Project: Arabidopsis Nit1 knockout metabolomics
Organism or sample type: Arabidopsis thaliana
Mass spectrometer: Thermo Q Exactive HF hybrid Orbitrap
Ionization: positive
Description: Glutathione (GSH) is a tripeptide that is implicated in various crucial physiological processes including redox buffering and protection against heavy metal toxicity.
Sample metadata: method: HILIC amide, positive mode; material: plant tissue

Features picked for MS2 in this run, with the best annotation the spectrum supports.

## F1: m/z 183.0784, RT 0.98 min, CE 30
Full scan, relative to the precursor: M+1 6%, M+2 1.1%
(55.0547 1) (81.0700 1) (95.0602 1) (95.0857 3) (98.9843 100) [H4O4P+ (loss of C6H12)] (99.0442 1) (109.1012 1) (111.0442 3) (113.0600 1) (113.9640 1) (116.9950 4) (119.0857 2) (123.0442 11) (123.0553 3) (123.0806 8) (123.1169 2) (127.0156 60) [C2H8O4P+ (loss of C4H8)] (137.0962 1) (147.0808 2) (155.0469 22) [C4H12O4P+ (loss of C2H4)] (155.9747 2) (165.0908 4) (183.0780 5) [C6H16O4P+ (precursor)]
ID: [M+H]+ of C6H15O4P: Triethyl phosphate, CCOP(=O)(OCC)OCC. Likely class: Organic phosphoric acids and derivatives.
Structure candidates for C6H15O4P [M+H]+, most likely first: 0.97 Triethyl phosphate, CCOP(=O)(OCC)OCC; 0.03 other

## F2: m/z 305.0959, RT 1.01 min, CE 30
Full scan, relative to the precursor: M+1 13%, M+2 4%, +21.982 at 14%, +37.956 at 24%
(55.0546 4) [C4H7+] (71.9904 8) [C2H2NS+] (114.0373 100) [C5H8NS+ (loss of C10H9NO3)] (146.0602 17) [C9H8NO+ (loss of C6H9NO2S)] (174.0558 3)
ID: C15H17N2O3S+; most likely C15H16N2O3S as [M+H]+. No structure assigned.
Structure candidates for C15H16N2O3S [M+H]+, most likely first: 0.15 O=C(Cc1c[nH]c2ccc(O)cc12)OCCCCN=C=S (in silico); 0.85 other

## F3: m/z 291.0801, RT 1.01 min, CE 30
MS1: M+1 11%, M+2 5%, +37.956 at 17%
(100.0216 3) (146.0601 100) [C9H8NO+ (loss of C5H7NO2S)] (174.0551 23) [C10H8NO2+ (loss of C4H7NOS)] (291.0796 4) [C14H15N2O3S+ (precursor)]
ID: C14H15N2O3S+; most likely C14H14N2O3S as [M+H]+. No structure assigned.

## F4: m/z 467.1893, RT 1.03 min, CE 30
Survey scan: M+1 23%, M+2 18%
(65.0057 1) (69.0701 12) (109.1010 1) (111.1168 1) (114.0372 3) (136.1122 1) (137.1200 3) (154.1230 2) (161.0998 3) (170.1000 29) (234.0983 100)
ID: No annotation.

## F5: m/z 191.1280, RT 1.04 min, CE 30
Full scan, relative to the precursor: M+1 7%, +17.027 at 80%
(55.0547 2) (57.0338 32) [C3H5O+ (loss of C6H14O3)] (59.0495 100) [C3H7O+ (loss of C6H12O3)] (69.0701 15) [C5H9+ (loss of C4H10O4)] (75.0442 18) [C3H7O2+ (loss of C6H12O2)] (79.0543 2) (87.0805 7) [C5H11O+ (loss of C4H8O3)] (97.0649 44) [C6H9O+ (loss of C3H10O3)] (115.0755 87) [C6H11O2+ (loss of C3H8O2)] (117.0909 2) (124.0395 7)
ID: C9H19O4+; most likely C9H18O4 as [M+H]+. No structure assigned.

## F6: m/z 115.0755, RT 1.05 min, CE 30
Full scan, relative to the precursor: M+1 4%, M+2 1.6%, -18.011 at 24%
(57.0339 100) [C3H5O+ (loss of C3H6O)] (59.0495 5) [C3H7O+ (loss of C3H4O)] (69.0700 10) [C5H9+ (loss of CH2O2)] (75.0443 73) [C3H7O2+ (loss of C3H4)] (97.0649 30) [C6H9O+ (loss of H2O)]
ID: Ion formula C6H11O2+; adduct and structure open.

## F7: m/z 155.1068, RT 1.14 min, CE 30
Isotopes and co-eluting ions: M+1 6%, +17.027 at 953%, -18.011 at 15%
(55.0546 12) [C4H7+ (loss of C5H8O2)] (57.0338 3) (57.0701 2) (59.0495 6) [C3H7O+ (loss of C6H8O)] (67.0544 100) [C5H7+ (loss of C4H8O2)] (69.0702 2) (71.0493 3) (81.0700 12) [C6H9+ (loss of C3H6O2)] (83.0856 9) [C6H11+ (loss of C3H4O2)] (85.0649 2) (91.0543 4) (93.0699 3) (95.0856 5) [C7H11+ (loss of C2H4O2)] (107.0858 2) (109.1013 40) [C8H13+ (loss of CH2O2)] (110.0966 4) (111.0808 4) [C7H11O+ (loss of C2H4O)] (119.0858 2) (137.0963 2) (155.1065 2) [C9H15O2+ (precursor)]
ID: Ion formula C9H15O2+; adduct and structure open.

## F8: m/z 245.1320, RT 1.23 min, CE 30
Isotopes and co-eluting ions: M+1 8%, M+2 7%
(87.0264 1) (100.0759 100) [C5H10NO+ (loss of C6H11NOS)] (100.1123 1) (101.0422 1) (146.0638 10) [C6H12NOS+ (loss of C5H9NO)]
ID: Ion formula probably C11H21N2O2S+.

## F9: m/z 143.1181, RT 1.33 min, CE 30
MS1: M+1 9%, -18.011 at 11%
(55.0545 7) [C4H7+ (loss of C3H8N2O)] (61.0400 86) (76.8977 4) (83.0855 31) [C6H11+ (loss of CH4N2O)] (95.9641 4) (125.0797 5) (143.1180 100) [C7H15N2O+ (precursor)]
ID: C7H15N2O+; most likely C7H14N2O as [M+H]+. No structure assigned.
Structure candidates for C7H14N2O [M+H]+, most likely first: 0.38 cyclohexylurea, NC(=O)NC1CCCCC1; 0.62 other

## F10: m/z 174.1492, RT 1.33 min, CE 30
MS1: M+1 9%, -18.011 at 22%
(55.0547 14) [C4H7+ (loss of C5H13NO2)] (57.0338 2) [C3H5O+ (loss of C6H15NO)] (57.0704 7) [C4H9+ (loss of C5H11NO2)] (67.0544 12) [C5H7+ (loss of C4H13NO2)] (69.0701 55) [C5H9+ (loss of C4H11NO2)] (71.0493 2) [C4H7O+ (loss of C5H13NO)] (71.0855 1) [C5H11+ (loss of C4H9NO2)] (72.0445 2) [C3H6NO+ (loss of C6H14O)] (73.0650 2) [C4H9O+ (loss of C5H11NO)] (79.0542 9) [C6H7+ (loss of C3H13NO2)] (81.0700 38) [C6H9+ (loss of C3H11NO2)] (83.0493 11) [C5H7O+ (loss of C4H13NO)] (83.0857 5) [C6H11+ (loss of C3H9NO2)] (86.0601 8) [C4H8NO+ (loss of C5H12O)] (93.0700 26) [C7H9+ (loss of C2H11NO2)] (95.0857 20) [C7H11+ (loss of C2H9NO2)] (97.0650 23) [C6H9O+ (loss of C3H11NO)] (97.1014 47) [C7H13+ (loss of C2H7NO2)] (100.0394 8) (100.0757 12) [C5H10NO+ (loss of C4H10O)] (110.0964 7) [C7H12N+ (loss of C2H8O2)] (111.0808 4) [C7H11O+ (loss of C2H9NO)] (111.1168 20) [C8H15+ (loss of CH5NO2)] (114.0915 5) [C6H12NO+ (loss of C3H8O)] (114.1281 5) [C7H16N+ (loss of C2H4O2)] (121.1014 54) [C9H13+ (loss of 2 H2O + NH3)] (128.0708 2) (128.1072 5) [C7H14NO+ (loss of C2H6O)] (139.0759 7) (139.1119 100) [C9H15O+ (loss of H2O + NH3)] (146.0608 1) (156.0661 2) (156.1022 21) (156.1386 28) [C9H18NO+ (loss of H2O)] (157.1226 5) [C9H17O2+ (loss of NH3)] (174.1494 8) [C9H20NO2+ (precursor)]
ID: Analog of Allyl hexanoate (C=CCOC(=O)CCCCC); mass difference +17.0265, +H3N. (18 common, 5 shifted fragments) That gives C9H20NO2+. Reads as ammonia added, most simply the ammonium adduct of the same compound. The scaffold is a hypothesis.

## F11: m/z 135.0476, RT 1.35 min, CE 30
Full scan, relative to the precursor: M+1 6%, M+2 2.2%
(55.0182 12) [C3H3O+ (loss of C2H8OS)] (71.0493 100) [C4H7O+ (loss of CH4OS)] (79.0545 35) (91.0542 6) (93.0699 4) (107.0855 17)
ID: Ion formula C5H11O2S+; adduct and structure open.

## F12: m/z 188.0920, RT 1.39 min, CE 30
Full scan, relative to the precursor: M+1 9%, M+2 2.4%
(55.0548 6) [C4H7+ (loss of C4H7NO4)] (56.0499 1) (60.0447 41) [C2H6NO+ (loss of C6H8O3)] (67.0544 11) [C5H7+ (loss of C3H7NO4)] (72.0445 15) [C3H6NO+ (loss of C5H8O3)] (79.0545 6) [C6H7+ (loss of C2H7NO4)] (82.0289 2) (82.0652 6) [C5H8N+ (loss of C3H6O4)] (83.0130 6) [C4H3O2+ (loss of C4H11NO2)] (83.0492 23) [C5H7O+ (loss of C3H7NO3)] (83.0859 2) (84.0811 3) (93.0337 1) (97.1013 5) [C7H13+ (loss of CHNO4)] (100.0758 12) [C5H10NO+ (loss of C3H4O3)] (101.0599 8) [C5H9O2+ (loss of C3H5NO2)] (104.0345 8) [C3H6NO3+ (loss of C5H8O)] (107.0858 8) (110.0238 100) [C5H4NO2+ (loss of C3H10O2)] (110.0602 14) [C6H8NO+ (loss of C2H6O3)] (111.0442 6) [C6H7O2+ (loss of C2H7NO2)] (124.1124 13) (125.0965 8) (128.0708 7) [C6H10NO2+ (loss of C2H4O2)] (135.0808 3) (136.0833 1) (142.0865 50) [C7H12NO2+ (loss of CH2O2)] (142.1228 5) (146.0814 37) [C6H12NO3+ (loss of C2H2O)] (153.0916 3) (160.0256 2) (170.0450 29) (170.0814 11) [C8H12NO3+ (loss of H2O)] (170.1177 22) (171.1208 5) (188.0921 83) [C8H14NO4+ (precursor)]
ID: Ion formula C8H14NO4+; adduct and structure open.

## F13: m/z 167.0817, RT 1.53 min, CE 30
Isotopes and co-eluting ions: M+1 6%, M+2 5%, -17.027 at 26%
(94.0652 2) (103.0404 1) (121.0762 2) (122.0601 12) [C7H8NO+ (loss of CH3NO)] (124.0871 2) (125.0903 7) (149.0709 7) [C8H9N2O+ (loss of H2O)] (150.0551 100) [C8H8NO2+ (loss of NH3)] (167.0819 14) [C8H11N2O2+ (precursor)]
ID: C8H11N2O2+; most likely C8H10N2O2 as [M+H]+. No structure assigned.

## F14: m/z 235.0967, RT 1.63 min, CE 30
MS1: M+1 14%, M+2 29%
(81.0336 100) [C5H5O+ (loss of C8H10O3)] (167.0704 15) [C9H11O3+ (loss of C4H4O)] (171.0586 6) (175.0750 1) (187.8833 2) (207.1006 1) (210.8971 1) (235.0964 3) [C13H15O4+ (precursor)]
ID: Ion formula C13H15O4+; adduct and structure open.

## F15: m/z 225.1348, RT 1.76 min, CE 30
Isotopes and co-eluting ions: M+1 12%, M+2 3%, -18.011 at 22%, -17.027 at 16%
(72.0445 11) [C3H6NO+ (loss of C7H11N3O)] (83.0606 7) [C4H7N2+ (loss of C6H10N2O2)] (84.0445 23) [C4H6NO+ (loss of C6H11N3O)] (99.0445 1) (101.0711 53) [C4H9N2O+ (loss of C6H8N2O)] (114.0551 2) (124.0868 2) (126.0551 2) (136.0872 2) (137.0608 1) (137.0708 7) [C7H9N2O+ (loss of C3H8N2O)] (143.0815 2) (153.0547 4) (154.0977 4) [C7H12N3O+ (loss of C3H5NO)] (165.0909 13) (166.0976 19) [C8H12N3O+ (loss of C2H5NO)] (175.0394 2) (179.0816 2) (179.1068 1) (196.1089 2) (207.0651 4) (207.1385 2) (208.1083 100) [C10H14N3O2+ (loss of NH3)] (225.1334 9) [C10H17N4O2+ (precursor)]
ID: C10H17N4O2+; most likely C10H16N4O2 as [M+H]+. No structure assigned.

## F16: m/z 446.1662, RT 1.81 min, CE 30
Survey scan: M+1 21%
(69.0337 17) [C4H5O+] (85.0285 3) (89.0599 11) [C4H9O2+] (95.0129 86) [C5H3O2+] (109.0285 46) [C6H5O2+] (113.0234 10) [C5H5O3+] (127.0391 58) [C6H7O3+] (130.9055 2) (133.0858 4) [C6H13O3+] (145.0500 10) [C6H9O4+] (179.0340 25) [C9H7O4+] (203.1418 2) (221.0453 14) [C11H9O5+] (235.0214 2) (253.1166 2) (257.0659 100) [C11H13O7+ (loss of C8H15NO4)]
ID: C19H28NO11+; most likely C19H24O11 as [M+NH4]+. No structure assigned.

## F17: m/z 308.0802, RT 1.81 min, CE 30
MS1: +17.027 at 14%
(55.0545 6) [C4H7+] (69.0335 4) [C4H5O+] (71.0490 3) (73.0648 11) [C4H9O+] (85.0284 5) [C4H5O2+] (89.0422 3) (92.9613 2) (95.0129 67) [C5H3O2+] (113.0230 5) [C5H5O3+ (loss of C6H13NO4S)] (114.0374 53) [C5H8NS+ (loss of C6H10O7)] (129.0182 13) [C5H5O4+ (loss of C6H13NO3S)] (132.0470 4) (141.0183 100) [C6H5O4+ (loss of C5H13NO3S)] (144.0479 6) [C6H10NOS+ (loss of C5H8O6)] (159.0287 19) [C6H7O5+ (loss of C5H11NO2S)] (172.0424 12) [C7H10NO2S+ (loss of C4H8O5)] (177.0395 91) [C6H9O6+ (loss of C5H9NOS)] (190.0534 3) (192.0777 23) (211.1689 3) (216.0694 4) (217.8315 3) (217.8524 6) (231.9615 3) (262.0727 3) (272.0594 4) (290.0696 33) [C11H16NO6S+ (loss of H2O)] (308.0797 65) [C11H18NO7S+ (precursor)]
ID: Ion formula probably C11H18NO7S+.

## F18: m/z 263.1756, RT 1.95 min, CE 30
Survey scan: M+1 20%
(58.0655 23) [C3H8N+] (59.0733 57) (102.0915 56) [C5H12NO+ (loss of C10H11NO)] (104.1070 15) [C5H14NO+ (loss of C10H9NO)] (130.0653 10) [C9H8N+ (loss of C6H15NO2)] (144.0807 1) (160.0758 1) (173.0834 1) (204.1016 1) (232.1573 100) [C14H20N2O+•] (263.1758 86) [C15H23N2O2+ (precursor)]
ID: C15H23N2O2+; most likely C15H23N2O2 as [M]+. No structure assigned. Likely class: Indoles and derivatives.
Structure candidates for C15H23N2O2 [M]+, most likely first: 0.15 COn1cc(CC(O)C[N+](C)(C)C)c2ccccc21 (in silico); 0.04 COn1cc(COCC[N+](C)(C)C)c2ccccc21 (in silico); 0.81 other
